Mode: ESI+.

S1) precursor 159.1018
strong (>30%): 97.0649 [C6H9O+ (loss of C2H6O2)] 141.0910 [C8H13O2+ (loss of H2O)]
medium (5-30%): 55.9349 71.0495 [C4H7O+ (loss of C4H8O2)] 95.0856 [C7H11+ (loss of CH2O2 + H2O)] 113.0597 [C6H9O2+ (loss of C2H6O)] 113.9638 128.9508 131.9743 146.9614
Which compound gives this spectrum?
Ion C8H15O3+, likely [M+H]+ of C8H14O3; structure open. (p = 0.98). It comes off at 40 s.

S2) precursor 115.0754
strong (>30%): 69.0703 [C5H9+ (loss of CH2O2)]
medium (5-30%): 56.9654 73.0652 [C4H9O+ (loss of C2H2O)] 97.0650 [C6H9O+ (loss of H2O)] 115.0756 [C6H11O2+ (precursor)]
weak (<5%): 55.0548 70.0737 71.0295 72.9375 91.0575
What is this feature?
Ion C6H11O2+, likely [M+H]+ of C6H10O2; structure open. Likely class: Lactones. (p = 0.95). It comes off at 72 s.
Structure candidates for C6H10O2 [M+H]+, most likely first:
- Caprolactone, O=C1CCCCCO1, p=0.26
- 5-Hexanolide, CC1CCCC(=O)O1, p=0.05
- Gamma-Caprolactone, CCC1CCC(=O)O1, p=0.04
- other, p=0.65

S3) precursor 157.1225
strong (>30%): 55.0548 [C4H7+ (loss of C5H10O2)] 69.0703 [C5H9+ (loss of C4H8O2)] 83.0857 [C6H11+ (loss of C3H6O2)] 93.0702 [C7H9+ (loss of C2H8O2)] 97.0648 [C6H9O+ (loss of C3H8O)] 97.1012 [C7H13+ (loss of C2H4O2)]
medium (5-30%): 57.0704 [C4H9+ (loss of C5H8O2)] 83.0493 [C5H7O+ (loss of C4H10O)] 111.0806 [C7H11O+ (loss of C2H6O)] 139.1116 [C9H15O+ (loss of H2O)]
Best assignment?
Ion C9H17O2+, likely [M+H]+ of C9H16O2; structure open. Likely class: Lactones. (p = 0.97). It comes off at 29 s.
Structure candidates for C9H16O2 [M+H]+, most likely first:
- Hept-trans-2-en-1-yl acetate, CCCCC=CCOC(C)=O, p=0.07
- hex-2-en-1-yl propanoate, CCCC=CCOC(=O)CC, p=0.06
- Delta-nonalactone, CCCCC1CCCC(=O)O1, p=0.04
- Allyl hexanoate, C=CCOC(=O)CCCCC, p=0.03
- other, p=0.80

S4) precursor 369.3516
strong (>30%): 81.0702 [C6H9+] 95.0856 [C7H11+] 109.1013 [C8H13+] 135.1168 [C10H15+] 147.1169 [C11H15+] 161.1328 [C12H17+] 369.3521 [C27H45+ (precursor)]
medium (5-30%): 83.0857 [C6H11+] 149.1326 [C11H17+] 175.1483 [C13H19+ (loss of C14H26)]
Best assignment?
Composition C27H45+; not identified further. (p = 1.00). It comes off at 24 s.

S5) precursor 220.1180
strong (>30%): 167.0704 [C9H11O3+ (loss of 2 H2O + NH3)] 185.0811 [C9H13O4+ (loss of H2O + NH3)]
medium (5-30%): 90.9768 121.0649 [C8H9O+ (loss of CH9NO4)] 125.0597 [C7H9O2+ (loss of C2H9NO3)] 139.0755 [C8H11O2+ (loss of CH7NO3)] 143.0704 [C7H11O3+ (loss of C2H7NO2)] 149.0601 [C9H9O2+ (loss of H9NO3)] 155.1068 203.0917 [C9H15O5+ (loss of NH3)]
Best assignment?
Ion C9H18NO5+, likely [M+NH4]+ of C9H14O5; structure open. (p = 0.97). It comes off at 43 s.
Structure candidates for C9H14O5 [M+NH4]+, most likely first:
- 3-hydroxy-4-(6-oxooxan-2-yl)butanoic acid, O=C(O)CC(O)CC1CCCC(=O)O1, p=0.04
- 4-oxononanedioic acid, O=C(O)CCCCC(=O)CCC(=O)O, p=0.04
- O=C(O)CCC1CCC(CC(=O)O)O1 (in silico), p=0.03
- other, p=0.89

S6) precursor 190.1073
strong (>30%): 137.0599 [C8H9O2+ (loss of 2 H2O + NH3)] 147.1171 155.0705 [C8H11O3+ (loss of H2O + NH3)] 173.0812 [C8H13O4+ (loss of NH3)]
medium (5-30%): 105.9631 109.0650 [C7H9O+ (loss of CH7NO3)] 127.0756 [C7H11O2+ (loss of CH5NO2)] 139.9823 167.9771 171.1171
Best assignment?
Ion C8H16NO4+, likely [M+NH4]+ of C8H12O4; structure open. (p = 0.91). It comes off at 71 s.

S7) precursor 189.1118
strong (>30%): 55.0547 [C4H7+ (loss of C5H10O4)] 81.0702 [C6H9+ (loss of C3H8O4)] 83.0857 [C6H11+ (loss of C3H6O4)] 84.9598 97.1013 [C7H13+ (loss of C2H4O4)] 107.0854 [C8H11+ (loss of CH6O4)] 111.0804 [C7H11O+ (loss of C2H6O3)] 121.9661 125.0962 153.0911 [C9H13O2+ (loss of 2 H2O)]
What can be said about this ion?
Ion C9H17O4+, likely [M+H]+ of C9H16O4; structure open. (p = 0.91). It comes off at 43 s.

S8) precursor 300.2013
strong (>30%): 89.0598 [C4H9O2+ (*CCOCCO)] 133.0860 283.1748 [C12H27O7+ (loss of NH3)]
medium (5-30%): 177.1123
weak (<5%): 107.0705 183.1018 195.1230 239.1486 281.1357 284.1787
Best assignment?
Best structure, with high confidence: Hexaethylene glycol, OCCOCCOCCOCCOCCOCCO (C12H26O7, [M+NH4]+). (p = 0.94). It comes off at 95 s.
Structure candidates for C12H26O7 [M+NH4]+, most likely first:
- Hexaethylene glycol, OCCOCCOCCOCCOCCOCCO, p=0.94
- other, p=0.06

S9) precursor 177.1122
strong (>30%): 97.0649 [C6H9O+ (loss of C2H8O3)] 141.0910 [C8H13O2+ (loss of 2 H2O)]
medium (5-30%): 58.0656 81.0701 [C6H9+ (loss of C2H8O4)] 95.0856 [C7H11+ (loss of CH6O4)] 119.0492 123.0805 128.9507 135.9455 146.9615
What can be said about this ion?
Ion C8H17O4+, likely [M+H]+ of C8H16O4; structure open. (p = 0.95). It comes off at 47 s.
Structure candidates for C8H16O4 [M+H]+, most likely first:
- CC(O)C1(O)CCC(O)OC1C (in silico), p=0.18
- 2,3-Dihydropyrenophorolic acid, CC(O)CCC(O)CCC(=O)O, p=0.04
- other, p=0.78

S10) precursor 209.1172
strong (>30%): 84.9599 95.0491 [C6H7O+ (loss of C6H10O2)] 107.0856 [C8H11+ (loss of C4H6O3)] 109.0651 [C7H9O+ (loss of C5H8O2)] 143.9966 149.0600 [C9H9O2+ (loss of C3H8O)] 149.0963 [C10H13O+ (loss of C2H4O2)] 151.0756 [C9H11O2+ (loss of C3H6O)] 155.1069 [C9H15O2+ (loss of C3H2O)] 191.1065 [C12H15O2+ (loss of H2O)]
What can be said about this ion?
Composition C12H17O3+; not identified further. (p = 1.00). It comes off at 82 s.

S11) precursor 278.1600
strong (>30%): 149.0236 [C8H5O3+ (loss of C4H19NO3)]
medium (5-30%): 57.0704 [C4H9+] 113.0599 [C6H9O2+ (loss of C6H15NO4)] 123.0446 [C7H7O2+ (loss of C5H17NO4)] 207.1019 [C12H15O3+ (loss of H9NO3)] 213.9231 215.0586 225.1129 [C12H17O4+ (loss of 2 H2O + NH3)] 233.0697 243.1226 [C12H19O5+ (loss of H2O + NH3)]
Annotation?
Ion C12H24NO6+, likely [M+NH4]+ of C12H20O6; structure open. (p = 0.93). It comes off at 42 s.

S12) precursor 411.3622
strong (>30%): 81.0701 [C6H9+] 411.3629 [C29H47O+ (precursor)]
medium (5-30%): 69.0703 [C5H9+] 83.0858 [C6H11+] 95.0857 [C7H11+] 109.1010 [C8H13+] 133.1013 135.1174 [C10H15+] 137.1320 [C10H17+] 147.1176 [C11H15+]
Best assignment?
Composition C29H47O+; not identified further. (p = 1.00). It comes off at 27 s.
Structure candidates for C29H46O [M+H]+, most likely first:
- Stigmasta-3,5-dien-7-one, CCC(CCC(C)C1CCC2C3C(=O)C=C4C=CCCC4(C)C3CCC12C)C(C)C, p=0.14
- CCC(CCC(C)C1CCC2C3CC(=O)C4=CC=CCC4(C)C3CCC12C)C(C)C, p=0.04
- Stigmasta-4,6-dien-3-one, CCC(CCC(C)C1CCC2C3C=CC4=CC(=O)CCC4(C)C3CCC12C)C(C)C, p=0.03
- other, p=0.79

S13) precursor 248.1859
strong (>30%): 85.0651 [C5H9O+ (loss of C7H17NO3)] 111.0805 [C7H11O+ (loss of C5H15NO3)] 125.0962 167.1069 [C10H15O2+ (loss of C2H11NO2)] 185.1175 [C10H17O3+ (loss of C2H9NO)] 195.1017 213.1129 221.0771
medium (5-30%): 95.0857 [C7H11+ (loss of C5H15NO4)] 153.0914 [C9H13O2+ (loss of C3H13NO2)]
Which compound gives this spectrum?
Ion C12H26NO4+, likely [M+NH4]+ of C12H22O4; structure open. (p = 0.94). It comes off at 69 s.

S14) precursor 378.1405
strong (>30%): 140.0469 [C7H8O3+•] 155.0704 [C8H11O3+] 199.0603 [C9H11O5+ (loss of C6H13NO5)]
medium (5-30%): 85.0285 [C4H5O2+] 95.0492 [C6H7O+] 123.0443 [C7H7O2+] 180.0868 [C6H14NO5+ (loss of C9H10O5)] 181.0506 [C9H9O4+ (loss of C6H15NO6)] 181.0857 [C10H13O3+ (loss of C5H11NO7)] 199.0967 [C10H15O4+ (loss of C5H9NO6)]
Best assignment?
[M+NH4]+ of C15H20O10: Glucosyringic acid, COc1cc(C(=O)O)cc(OC)c1OC1OC(CO)C(O)C(O)C1O, or an isomer much like it. (p = 0.93). It comes off at 62 s.
Structure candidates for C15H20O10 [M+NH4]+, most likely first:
- Glucosyringic acid, COc1cc(C(=O)O)cc(OC)c1OC1OC(CO)C(O)C(O)C1O, p=0.40
- Benzoic acid + 1O, 2MeO, O-Hex, COc1cc(C(=O)OC2OC(CO)C(O)C(O)C2O)cc(OC)c1O, p=0.12
- other, p=0.48

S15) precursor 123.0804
strong (>30%): 79.0181 [C5H3O+ (loss of C3H8)] 88.0233
medium (5-30%): 56.9653 67.0546 [C5H7+ (loss of C3H4O)] 70.0129 81.0701 [C6H9+ (loss of C2H2O)] 95.0856 [C7H11+ (loss of CO)] 123.0805
weak (<5%): 79.0545 95.0492
Best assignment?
Ion C8H11O+, likely [M+H]+ of C8H10O; structure open. (p = 0.98). It comes off at 94 s.

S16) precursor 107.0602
strong (>30%): 66.0343 [C4H4N+ (loss of C2H3N)] 67.0295 [C3H3N2+ (loss of C3H4)] 79.0545
medium (5-30%): 91.0542 95.0492 107.0602 [C6H7N2+ (precursor)]
weak (<5%): 53.0392 80.0499 [C5H6N+ (loss of HCN)] 80.0578 91.0293 [C5H3N2+ (loss of CH4)]
What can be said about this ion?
Composition C6H7N2+; not identified further. (p = 1.00). It comes off at 29 s.

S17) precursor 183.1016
strong (>30%): 95.0494 [C6H7O+ (loss of C4H8O2)] 95.0856 [C7H11+ (loss of C3H4O3)] 97.0647 [C6H9O+ (loss of C4H6O2)] 99.0441 [C5H7O2+ (loss of C5H8O)] 123.0442 [C7H7O2+ (loss of C3H8O)] 123.0805 125.0597 [C7H9O2+ (loss of C3H6O)] 137.0963 [C9H13O+ (loss of CH2O2)] 165.0911 [C10H13O2+ (loss of H2O)] 165.9784
What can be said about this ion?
Composition C10H15O3+; not identified further. (p = 1.00). It comes off at 25 s.

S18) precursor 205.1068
strong (>30%): 123.0805 151.0755 [C9H11O2+ (loss of 3 H2O)]
medium (5-30%): 79.0544 [C6H7+ (loss of C3H10O5)] 81.0701 [C6H9+ (loss of C3H8O5)] 95.0856 [C7H11+ (loss of C2H6O5)] 105.0699 [C8H9+ (loss of CH8O5)] 141.0910 [C8H13O2+ (loss of CH2O2 + H2O)] 169.0861 [C9H13O3+ (loss of 2 H2O)] 187.0967 [C9H15O4+ (loss of H2O)]
weak (<5%): 124.0841
Which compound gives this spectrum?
Ion C9H17O5+, likely [M+H]+ of C9H16O5; structure open. (p = 0.97). It comes off at 95 s.

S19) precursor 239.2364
strong (>30%): 57.0705 [C4H9+ (loss of C12H22O)] 67.0547 [C5H7+ (loss of C11H24O)] 69.0702 [C5H9+ (loss of C11H22O)] 71.0859 [C5H11+ (loss of C11H20O)] 81.0701 [C6H9+ (loss of C10H22O)] 83.0857 [C6H11+ (loss of C10H20O)] 95.0856 [C7H11+ (loss of C9H20O)] 109.1015 [C8H13+ (loss of C8H18O)]
medium (5-30%): 85.1013 [C6H13+ (loss of C10H18O)] 221.1176
What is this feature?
Composition C16H31O+; not identified further. (p = 1.00). It comes off at 26 s.

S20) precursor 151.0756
strong (>30%): 93.0700 [C7H9+ (loss of C2H2O2)] 95.0857 [C7H11+ (loss of C2O2)] 105.0700 [C8H9+ (loss of CH2O2)] 109.0649 [C7H9O+ (loss of C2H2O)] 117.0386 122.0194 123.0806 128.0193 133.0649 [C9H9O+ (loss of H2O)] 151.0756 [C9H11O2+ (precursor)]
What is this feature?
Composition C9H11O2+; not identified further. (p = 1.00). It comes off at 67 s.
Structure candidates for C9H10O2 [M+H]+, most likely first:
- 1-Phenylethyl formate, CC(OC=O)c1ccccc1, p=0.10
- bicyclo[4.1.0]hept-2-ene-1,2-dicarbaldehyde, O=CC1=CCCC2CC12C=O, p=0.05
- other, p=0.85

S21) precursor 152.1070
strong (>30%): 152.1071 [C9H14NO+ (precursor)]
medium (5-30%): 93.0700 [C7H9+ (loss of C2H5NO)] 95.0492 [C6H7O+ (loss of C3H7N)] 109.0524 [C6H7NO+•] 123.0805
weak (<5%): 56.9653 105.0699 [C8H9+ (loss of CH5NO)] 107.0856 [C8H11+ (loss of CH3NO)] 109.0647 [C7H9O+ (loss of C2H5N)] 124.0839
What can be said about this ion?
Ion C9H14NO+, likely [M+H]+ of C9H13NO; structure open. (p = 0.95). It comes off at 94 s.

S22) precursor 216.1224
strong (>30%): 99.0442 [C5H7O2+ (loss of C5H11NO2)] 181.0861 [C10H13O3+ (loss of H2O + NH3)]
medium (5-30%): 93.0702 [C7H9+ (loss of C3H9NO4)] 95.0493 [C6H7O+ (loss of C4H11NO3)] 101.0599 [C5H9O2+ (loss of C5H9NO2)] 135.0806 [C9H11O+ (loss of CH7NO3)] 139.0755 [C8H11O2+ (loss of C2H7NO2)] 153.0910 [C9H13O2+ (loss of CH5NO2)] 163.0759 [C10H11O2+ (loss of 2 H2O + NH3)] 199.0965 [C10H15O4+ (loss of NH3)]
Annotation?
Ion C10H18NO4+, likely [M+NH4]+ of C10H14O4; structure open. (p = 0.99). It comes off at 69 s.
Structure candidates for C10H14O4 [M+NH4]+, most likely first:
- 1-(2-methyl-5-oxooxolan-2-yl)pentane-1,4-dione, CC(=O)CCC(=O)C1(C)CCC(=O)O1, p=0.23
- CC1C2OC3(C)CC(=O)C1CC3(O)O2, p=0.03
- other, p=0.74

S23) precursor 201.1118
strong (>30%): 99.0441 [C5H7O2+ (loss of C5H10O2)] 183.1017 [C10H15O3+ (loss of H2O)]
medium (5-30%): 95.0856 [C7H11+ (loss of C3H6O4)] 123.0805 125.0598 [C7H9O2+ (loss of C3H8O2)] 127.0754 [C7H11O2+ (loss of C3H6O2)] 137.0961 [C9H13O+ (loss of CH2O2 + H2O)] 141.0910 [C8H13O2+ (loss of C2H4O2)] 155.1068 [C9H15O2+ (loss of CH2O2)] 165.0912 [C10H13O2+ (loss of 2 H2O)]
Annotation?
Ion C10H17O4+, likely [M+H]+ of C10H16O4; structure open. (p = 0.91). It comes off at 88 s.
Structure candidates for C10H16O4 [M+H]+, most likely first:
- 6,9-dioxo-decanoic acid, CC(=O)CCC(=O)CCCCC(=O)O, p=0.31
- other, p=0.69

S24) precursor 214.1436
strong (>30%): 95.0492 [C6H7O+ (loss of C5H13NO2)] 95.0856 [C7H11+ (loss of C4H9NO3)] 107.0491 [C7H7O+ (loss of C4H13NO2)] 107.0856 [C8H11+ (loss of C3H9NO3)] 109.0650 [C7H9O+ (loss of C4H11NO2)] 135.0804 [C9H11O+ (loss of C2H9NO2)] 140.0470 [C7H8O3+•] 153.0911 [C9H13O2+ (loss of C2H7NO)] 155.0705 [C8H11O3+ (loss of C3H9N)] 163.0391
Annotation?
Ion C11H20NO3+, likely [M+NH4]+ of C11H16O3; structure open. (p = 0.98). It comes off at 100 s.

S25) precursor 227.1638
strong (>30%): 99.0442 [C5H7O2+ (loss of C8H16O)] 109.1013 [C8H13+ (loss of C5H10O3)] 123.0806 125.0962 151.1120 [C10H15O+ (loss of C3H8O2)] 209.1536 [C13H21O2+ (loss of H2O)]
medium (5-30%): 69.0339 [C4H5O+ (loss of C9H18O2)] 71.0495 [C4H7O+ (loss of C9H16O2)] 109.0649 [C7H9O+ (loss of C6H14O2)] 167.0705
Annotation?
Ion C13H23O3+, likely [M+H]+ of C13H22O3; structure open. (p = 0.99). It comes off at 93 s.

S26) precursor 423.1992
strong (>30%): 223.0944 [C10H16NaO4+]
medium (5-30%): 123.0441 [C7H7O2+] 139.0390 [C7H7O3+] 165.0549 [C9H9O3+] 291.0863
weak (<5%): 147.0439 224.0982
Identity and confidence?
Composition C20H32NaO8+; not identified further. (p = 0.95). It comes off at 91 s.

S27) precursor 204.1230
strong (>30%): 81.0701 [C6H9+ (loss of C3H9NO4)] 109.0649 [C7H9O+ (loss of C2H9NO3)] 127.0755 [C7H11O2+ (loss of C2H7NO2)] 141.0911 [C8H13O2+ (loss of CH5NO2)] 169.0861 [C9H13O3+ (loss of H2O + NH3)] 187.0968 [C9H15O4+ (loss of NH3)]
medium (5-30%): 99.0805 [C6H11O+ (loss of C3H7NO3)] 113.0963 [C7H13O+ (loss of C2H5NO3)] 123.0806 151.0755 [C9H11O2+ (loss of 2 H2O + NH3)]
Identity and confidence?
Ion C9H18NO4+, likely [M+NH4]+ of C9H14O4; structure open. (p = 0.99). It comes off at 50 s.

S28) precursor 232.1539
strong (>30%): 179.1068 [C11H15O2+ (loss of 2 H2O + NH3)] 197.1173 [C11H17O3+ (loss of H2O + NH3)]
medium (5-30%): 71.0495 [C4H7O+ (loss of C7H15NO3)] 95.0493 [C6H7O+ (loss of C5H15NO3)] 95.0853 [C7H11+ (loss of C4H11NO4)] 97.0649 [C6H9O+ (loss of C5H13NO3)] 99.0441 [C5H7O2+ (loss of C6H15NO2)] 107.0494 [C7H7O+ (loss of C4H15NO3)] 109.0647 [C7H9O+ (loss of C4H13NO3)] 161.0964 [C11H13O+ (loss of H9NO3)]
Identity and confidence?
Ion C11H22NO4+, likely [M+NH4]+ of C11H18O4; structure open. (p = 0.97). It comes off at 92 s.

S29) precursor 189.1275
strong (>30%): 147.1170 [C11H15+ (loss of C2H2O)] 171.1167 [C13H15+ (loss of H2O)] 189.1273 [C13H17O+ (precursor)]
medium (5-30%): 69.0702 [C5H9+ (loss of C8H8O)] 97.1012 [C7H13+ (loss of C6H4O)] 105.0700 [C8H9+ (loss of C5H8O)] 125.0961 145.1016 [C11H13+ (loss of C2H4O)] 156.0938 [C12H12+•] 171.0656
What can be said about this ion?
Composition C13H17O+; not identified further. (p = 0.99). It comes off at 64 s.

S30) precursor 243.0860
strong (>30%): 140.0469 [C7H8O3+•] 155.0704 [C8H11O3+ (loss of C3H4O3)] 181.0497 [C9H9O4+ (loss of C2H6O2)]
medium (5-30%): 123.0441 [C7H7O2+ (loss of C4H8O4)] 137.0599 [C8H9O2+ (loss of C3H6O4)] 165.0548 [C9H9O3+ (loss of C2H6O3)] 193.0496 [C10H9O4+ (loss of CH6O2)] 207.0656 [C11H11O4+ (loss of 2 H2O)] 215.0595 225.0761 [C11H13O5+ (loss of H2O)]
What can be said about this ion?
Ion C11H15O6+, likely [M+H]+ of C11H14O6; structure open. (p = 0.99). It comes off at 63 s.
Structure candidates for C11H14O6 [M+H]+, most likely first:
- 2,3-dihydroxy-1-(4-hydroxy-3,5-dimethoxyphenyl)propan-1-one, COc1cc(C(=O)C(O)CO)cc(OC)c1O, p=0.48
- methyl 2-hydroxy-2-(4-hydroxy-3,5-dimethoxyphenyl)acetate, COC(=O)C(O)c1cc(OC)c(O)c(OC)c1, p=0.04
- other, p=0.48

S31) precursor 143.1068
strong (>30%): 55.0548 [C4H7+ (loss of C4H8O2)] 69.0703 [C5H9+ (loss of C3H6O2)] 71.0496 [C4H7O+ (loss of C4H8O)] 83.0857 [C6H11+ (loss of C2H4O2)] 97.1013 [C7H13+ (loss of CH2O2)]
medium (5-30%): 83.0494 [C5H7O+ (loss of C3H8O)] 97.0648 [C6H9O+ (loss of C2H6O)] 107.0856 [C8H11+ (loss of 2 H2O)] 125.0962 143.1072 [C8H15O2+ (precursor)]
What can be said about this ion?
Ion C8H15O2+, likely [M+H]+ of C8H14O2; structure open. (p = 0.81). It comes off at 26 s.
Structure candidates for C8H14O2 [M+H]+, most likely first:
- CCCC1CCCC(=O)O1, p=0.10
- other, p=0.90

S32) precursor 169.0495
strong (>30%): 109.0285 [C6H5O2+ (loss of C2H4O2)] 109.0649 123.0805 141.0546 [C7H9O3+ (loss of CO)] 169.0497 [C8H9O4+ (precursor)]
medium (5-30%): 81.0701 [C6H9+ (loss of C2O4)] 95.0856 111.0441 [C6H7O2+ (loss of C2H2O2)] 126.0312 [C6H6O3+•] 151.0755
Which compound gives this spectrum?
Ion C8H9O4+, likely [M+H]+ of C8H8O4; structure open. (p = 0.96). It comes off at 89 s.
Structure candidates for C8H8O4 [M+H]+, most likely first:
- 2,6-Dimethoxyquinone, COC1=CC(=O)C=C(OC)C1=O, p=0.18
- 2,5-Dimethoxy-1,4-benzoquinone, COC1=CC(=O)C(OC)=CC1=O, p=0.14
- 4,5-dimethoxycyclohexa-3,5-diene-1,2-dione, COC1=CC(=O)C(=O)C=C1OC, p=0.05
- 3,5-dimethoxycyclohexa-3,5-diene-1,2-dione, COC1=CC(=O)C(=O)C(OC)=C1, p=0.04
- other, p=0.59

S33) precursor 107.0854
strong (>30%): 79.0545 [C6H7+ (loss of C2H4)] 91.0543 [C7H7+ (loss of CH4)] 105.0700 107.0856 [C8H11+ (precursor)]
medium (5-30%): 56.9653 65.0391 [C5H5+ (loss of C3H6)] 67.0547 [C5H7+ (loss of C3H4)] 95.0491
weak (<5%): 87.0042 97.0077
Which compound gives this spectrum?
Composition C8H11+; not identified further. (p = 1.00). It comes off at 51 s.
Structure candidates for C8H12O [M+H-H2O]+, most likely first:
- 2,5-dimethylcyclohexa-2,4-dien-1-ol, CC1=CC=C(C)C(O)C1, p=0.07
- 1,5-dimethylcyclohexa-2,4-dien-1-ol, CC1=CC=CC(C)(O)C1, p=0.06
- 1,4-dimethylcyclohexa-2,4-dien-1-ol, CC1=CCC(C)(O)C=C1, p=0.05
- other, p=0.82

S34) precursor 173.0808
strong (>30%): 81.0702 [C6H9+ (loss of C2H4O4)] 97.0650 [C6H9O+ (loss of C2H4O3)] 109.0649 [C7H9O+ (loss of CH2O2 + H2O)] 122.0193 127.0755 [C7H11O2+ (loss of CH2O2)] 137.0599 [C8H9O2+ (loss of 2 H2O)] 150.0144
medium (5-30%): 111.0442 [C6H7O2+ (loss of C2H6O2)] 155.0705 [C8H11O3+ (loss of H2O)] 155.1069
Identity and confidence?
Composition C8H13O4+; not identified further. (p = 0.99). It comes off at 72 s.

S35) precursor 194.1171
strong (>30%): 135.0441 [C8H7O2+ (loss of C3H9N)] 194.1176 [C11H16NO2+ (precursor)]
medium (5-30%): 58.0657 [C3H8N+ (loss of C8H8O2)] 107.0488 [C7H7O+ (loss of C4H9NO)] 109.9587 133.1012 135.0803 [C9H11O+ (loss of C2H5NO)] 165.0550 170.9729 176.1059
What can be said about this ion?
Composition C11H16NO2+; not identified further. (p = 1.00). It comes off at 62 s.

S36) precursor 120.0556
strong (>30%): 79.0294 [C4H3N2+ (loss of C2H3N)] 120.0557 [C6H6N3+ (precursor)]
medium (5-30%): 68.0499 93.0449 [C5H5N2+ (loss of HCN)]
weak (<5%): 52.0188 [C3H2N+ (loss of C3H4N2)] 66.0342 [C4H4N+ (loss of C2H2N2)] 80.0327 91.0542 93.0700 105.0699
Which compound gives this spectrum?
Composition C6H6N3+; not identified further. (p = 1.00). It comes off at 24 s.

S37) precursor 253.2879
strong (>30%): 57.0704 [C4H9+ (loss of C14H28)] 71.0860 [C5H11+ (loss of C13H26)] 85.1015 [C6H13+ (loss of C12H24)]
medium (5-30%): 67.0544 69.0702 [C5H9+ (loss of C13H28)] 81.0703 83.0858 [C6H11+ (loss of C12H26)] 95.0856 97.1012 [C7H13+ (loss of C11H24)] 109.1013
What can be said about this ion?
Composition C18H37+; not identified further. (p = 1.00). It comes off at 25 s.

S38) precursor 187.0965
strong (>30%): 95.0856 [C7H11+ (loss of C2H4O4)] 123.0805 151.0755 [C9H11O2+ (loss of 2 H2O)]
medium (5-30%): 81.0701 [C6H9+ (loss of C3H6O4)] 99.0806 [C6H11O+ (loss of C3H4O3)] 105.0700 [C8H9+ (loss of CH6O4)] 127.0390 [C6H7O3+ (loss of C3H8O)] 141.0910 [C8H13O2+ (loss of CH2O2)] 155.0340 169.0861 [C9H13O3+ (loss of H2O)]
What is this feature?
Composition C9H15O4+; not identified further. (p = 1.00). It comes off at 87 s.

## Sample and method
Source: Homo sapiens
Acquired on: Q Exactive
Preparation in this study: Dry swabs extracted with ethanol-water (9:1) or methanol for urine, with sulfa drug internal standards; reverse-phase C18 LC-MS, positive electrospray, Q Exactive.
Method: C18 positive ESI, Q Exactive
Extract: ethanol-water (9:1)
Material: arm skin
Clinical group: healthy
Dataset: Amerindians UrbanizationGradient
Repository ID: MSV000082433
